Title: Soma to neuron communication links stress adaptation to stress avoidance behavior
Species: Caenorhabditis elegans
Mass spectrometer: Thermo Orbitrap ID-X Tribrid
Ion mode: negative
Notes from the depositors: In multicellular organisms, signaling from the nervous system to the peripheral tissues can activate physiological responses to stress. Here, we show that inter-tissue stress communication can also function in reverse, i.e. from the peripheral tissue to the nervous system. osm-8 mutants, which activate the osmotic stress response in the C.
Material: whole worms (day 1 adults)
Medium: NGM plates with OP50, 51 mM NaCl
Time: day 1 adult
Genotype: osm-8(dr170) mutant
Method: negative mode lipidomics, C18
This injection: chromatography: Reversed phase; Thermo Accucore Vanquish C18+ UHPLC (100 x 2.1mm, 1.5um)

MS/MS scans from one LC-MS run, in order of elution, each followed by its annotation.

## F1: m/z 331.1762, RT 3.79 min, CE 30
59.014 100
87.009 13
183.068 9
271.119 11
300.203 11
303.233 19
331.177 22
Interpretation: Ion formula C16H27O7-; adduct and structure open.
Peak assignments: 59.014 = C2H3O2-; 87.009 = C3H3O3-; 271.119 = C13H19O6- loss of C3H8O; 331.177 = C16H27O7- (precursor)

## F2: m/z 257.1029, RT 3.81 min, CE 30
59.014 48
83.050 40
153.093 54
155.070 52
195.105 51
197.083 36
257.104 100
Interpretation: Ion formula C12H17O6-; adduct and structure open.
Peak assignments: 59.014 = C2H3O2-; 83.050 = C5H7O-; 153.093 = C9H13O2-; 197.083 = C10H13O4- loss of C2H4O2; 257.104 = C12H17O6- (precursor)

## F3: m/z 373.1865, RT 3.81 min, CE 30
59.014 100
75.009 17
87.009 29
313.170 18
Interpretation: Ion formula C18H29O8-; adduct and structure open.
Peak assignments: 59.014 = C2H3O2-; 75.009 = C2H3O3-; 87.009 = C3H3O3-

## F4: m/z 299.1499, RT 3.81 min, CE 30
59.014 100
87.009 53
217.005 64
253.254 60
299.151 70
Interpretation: Ion formula C15H23O6-; adduct and structure open. This ion alone may not settle the call.
Peak assignments: 59.014 = C2H3O2-; 87.009 = C3H3O3-; 299.151 = C15H23O6- (precursor)

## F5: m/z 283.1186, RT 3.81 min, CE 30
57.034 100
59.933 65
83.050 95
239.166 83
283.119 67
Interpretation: Ion formula C14H19O6-; adduct and structure open.
Peak assignments: 57.034 = C3H5O-; 83.050 = C5H7O-; 283.119 = C14H19O6- (precursor)

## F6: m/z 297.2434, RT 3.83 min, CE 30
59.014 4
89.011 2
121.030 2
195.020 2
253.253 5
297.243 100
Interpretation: Ion formula C18H33O3-; adduct and structure open.
Peak assignments: 59.014 = C2H3O2-; 253.253 = C17H33O- loss of CO2; 297.243 = C18H33O3- (precursor)
Ranked candidates for C18H34O3 [M-H]-: 3-pentadecyloxirane-2-carboxylic acid, CCCCCCCCCCCCCCCC1OC1C(=O)O: 0.18; 3-oxooctadecanoic acid, CCCCCCCCCCCCCCCC(=O)CC(=O)O: 0.04; something else: 0.78

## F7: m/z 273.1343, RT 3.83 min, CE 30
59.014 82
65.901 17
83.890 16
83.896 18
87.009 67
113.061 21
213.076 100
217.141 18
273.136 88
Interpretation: Ion formula C13H21O6-; adduct and structure open.
Peak assignments: 59.014 = C2H3O2-; 87.009 = C3H3O3-; 113.061 = C6H9O2-; 213.076 = C10H13O5- loss of C3H8O; 273.136 = C13H21O6- (precursor)

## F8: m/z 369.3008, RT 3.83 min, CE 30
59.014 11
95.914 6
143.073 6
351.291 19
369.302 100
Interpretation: Ion formula C22H41O4-; adduct and structure open.
Peak assignments: 59.014 = C2H3O2-; 351.291 = C22H39O3- loss of H2O; 369.302 = C22H41O4- (precursor)

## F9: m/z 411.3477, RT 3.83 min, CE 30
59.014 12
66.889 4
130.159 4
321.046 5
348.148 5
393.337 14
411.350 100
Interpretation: Ion formula C25H47O4-; adduct and structure open.
Peak assignments: 59.014 = C2H3O2-; 393.337 = C25H45O3- loss of H2O; 411.350 = C25H47O4- (precursor)

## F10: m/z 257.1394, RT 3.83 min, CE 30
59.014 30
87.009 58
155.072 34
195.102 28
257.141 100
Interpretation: Ion formula C13H21O5-; adduct and structure open.
Peak assignments: 59.014 = C2H3O2-; 87.009 = C3H3O3-; 155.072 = C8H11O3-; 195.102 = C11H15O3- loss of C2H6O2; 257.141 = C13H21O5- (precursor)

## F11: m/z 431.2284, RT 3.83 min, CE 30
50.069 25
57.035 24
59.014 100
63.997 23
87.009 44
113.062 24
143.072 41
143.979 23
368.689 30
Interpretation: Ion formula C21H35O9-; adduct and structure open.
Peak assignments: 57.035 = C3H5O-; 59.014 = C2H3O2-; 87.009 = C3H3O3-; 113.062 = C6H9O2-; 143.072 = C7H11O3-

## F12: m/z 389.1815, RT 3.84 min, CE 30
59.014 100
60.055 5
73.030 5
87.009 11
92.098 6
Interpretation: Ion formula C18H29O9-; adduct and structure open.
Peak assignments: 59.014 = C2H3O2-; 73.030 = C3H5O2-; 87.009 = C3H3O3-

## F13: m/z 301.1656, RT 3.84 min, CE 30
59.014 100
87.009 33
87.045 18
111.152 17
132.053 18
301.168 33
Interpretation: Ion formula C15H25O6-; adduct and structure open.
Peak assignments: 59.014 = C2H3O2-; 87.009 = C3H3O3-; 87.045 = C4H7O2-; 301.168 = C15H25O6- (precursor)

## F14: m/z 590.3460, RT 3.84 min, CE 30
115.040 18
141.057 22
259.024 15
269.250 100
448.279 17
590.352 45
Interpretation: Unassigned.

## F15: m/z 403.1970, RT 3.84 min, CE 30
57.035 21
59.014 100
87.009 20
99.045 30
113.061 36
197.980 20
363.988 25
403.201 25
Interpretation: Ion formula C19H31O9-; adduct and structure open.
Peak assignments: 57.035 = C3H5O-; 59.014 = C2H3O2-; 87.009 = C3H3O3-; 99.045 = C5H7O2-; 113.061 = C6H9O2-; 403.201 = C19H31O9- (precursor)

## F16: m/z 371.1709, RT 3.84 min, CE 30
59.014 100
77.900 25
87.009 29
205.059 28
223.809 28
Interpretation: Ion formula C18H27O8-; adduct and structure open.
Peak assignments: 59.014 = C2H3O2-; 87.009 = C3H3O3-

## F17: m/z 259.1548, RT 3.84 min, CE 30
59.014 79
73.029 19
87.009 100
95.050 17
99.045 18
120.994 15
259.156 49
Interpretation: Ion formula C13H23O5-; adduct and structure open.
Peak assignments: 59.014 = C2H3O2-; 73.029 = C3H5O2-; 87.009 = C3H3O3-; 95.050 = C6H7O-; 99.045 = C5H7O2-; 259.156 = C13H23O5- (precursor)

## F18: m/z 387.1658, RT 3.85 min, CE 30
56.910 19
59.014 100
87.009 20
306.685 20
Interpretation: Ion formula C18H27O9-; adduct and structure open.
Peak assignments: 59.014 = C2H3O2-; 87.009 = C3H3O3-

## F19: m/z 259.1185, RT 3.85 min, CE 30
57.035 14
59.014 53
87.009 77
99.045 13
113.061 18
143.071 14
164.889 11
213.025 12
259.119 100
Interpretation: Ion formula C12H19O6-; adduct and structure open.
Peak assignments: 57.035 = C3H5O-; 59.014 = C2H3O2-; 87.009 = C3H3O3-; 99.045 = C5H7O2-; 113.061 = C6H9O2-; 143.071 = C7H11O3-; 259.119 = C12H19O6- (precursor)

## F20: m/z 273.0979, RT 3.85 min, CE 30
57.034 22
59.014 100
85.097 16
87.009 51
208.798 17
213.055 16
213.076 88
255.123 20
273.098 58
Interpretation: Ion formula C12H17O7-; adduct and structure open.
Peak assignments: 57.034 = C3H5O-; 59.014 = C2H3O2-; 87.009 = C3H3O3-; 213.076 = C10H13O5- loss of C2H4O2; 273.098 = C12H17O7- (precursor)

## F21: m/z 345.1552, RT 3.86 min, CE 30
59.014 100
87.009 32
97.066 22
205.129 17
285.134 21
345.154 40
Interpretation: Ion formula C16H25O8-; adduct and structure open.
Peak assignments: 59.014 = C2H3O2-; 87.009 = C3H3O3-; 97.066 = C6H9O-; 285.134 = C14H21O6- loss of C2H4O2; 345.154 = C16H25O8- (precursor)

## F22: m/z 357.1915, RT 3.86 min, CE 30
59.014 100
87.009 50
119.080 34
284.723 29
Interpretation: Ion formula C18H29O7-; adduct and structure open.
Peak assignments: 59.014 = C2H3O2-; 87.009 = C3H3O3-

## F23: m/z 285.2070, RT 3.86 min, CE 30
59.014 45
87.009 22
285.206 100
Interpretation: Ion formula C16H29O4-; adduct and structure open.
Peak assignments: 59.014 = C2H3O2-; 87.009 = C3H3O3-; 285.206 = C16H29O4- (precursor)

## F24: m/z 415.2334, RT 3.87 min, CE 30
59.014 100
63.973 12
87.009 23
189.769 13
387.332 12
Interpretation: Ion formula C21H35O8-; adduct and structure open.
Peak assignments: 59.014 = C2H3O2-; 87.009 = C3H3O3-

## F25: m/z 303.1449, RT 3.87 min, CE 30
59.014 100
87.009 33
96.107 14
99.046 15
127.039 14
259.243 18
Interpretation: Ion formula C14H23O7-; adduct and structure open.
Peak assignments: 59.014 = C2H3O2-; 87.009 = C3H3O3-; 99.046 = C5H7O2-; 127.039 = C6H7O3-

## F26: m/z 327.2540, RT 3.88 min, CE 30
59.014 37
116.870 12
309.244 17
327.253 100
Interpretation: Ion formula C19H35O4-; adduct and structure open.
Peak assignments: 59.014 = C2H3O2-; 309.244 = C19H33O3- loss of H2O; 327.253 = C19H35O4- (precursor)

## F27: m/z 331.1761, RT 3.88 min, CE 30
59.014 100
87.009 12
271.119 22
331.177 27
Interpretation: Ion formula C16H27O7-; adduct and structure open.
Peak assignments: 59.014 = C2H3O2-; 87.009 = C3H3O3-; 271.119 = C13H19O6- loss of C3H8O; 331.177 = C16H27O7- (precursor)

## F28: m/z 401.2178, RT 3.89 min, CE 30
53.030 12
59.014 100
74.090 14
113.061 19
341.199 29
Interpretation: Ion formula C20H33O8-; adduct and structure open.
Peak assignments: 59.014 = C2H3O2-; 113.061 = C6H9O2-

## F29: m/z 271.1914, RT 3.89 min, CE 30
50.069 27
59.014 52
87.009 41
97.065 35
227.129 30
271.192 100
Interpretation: Ion formula C15H27O4-; adduct and structure open.
Peak assignments: 59.014 = C2H3O2-; 87.009 = C3H3O3-; 97.065 = C6H9O-; 227.129 = C12H19O4- loss of C3H8; 271.192 = C15H27O4- (precursor)

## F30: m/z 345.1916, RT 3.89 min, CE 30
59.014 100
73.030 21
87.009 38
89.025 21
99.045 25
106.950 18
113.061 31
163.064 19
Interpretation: Ion formula C17H29O7-; adduct and structure open.
Peak assignments: 59.014 = C2H3O2-; 73.030 = C3H5O2-; 87.009 = C3H3O3-; 89.025 = C3H5O3-; 99.045 = C5H7O2-; 113.061 = C6H9O2-
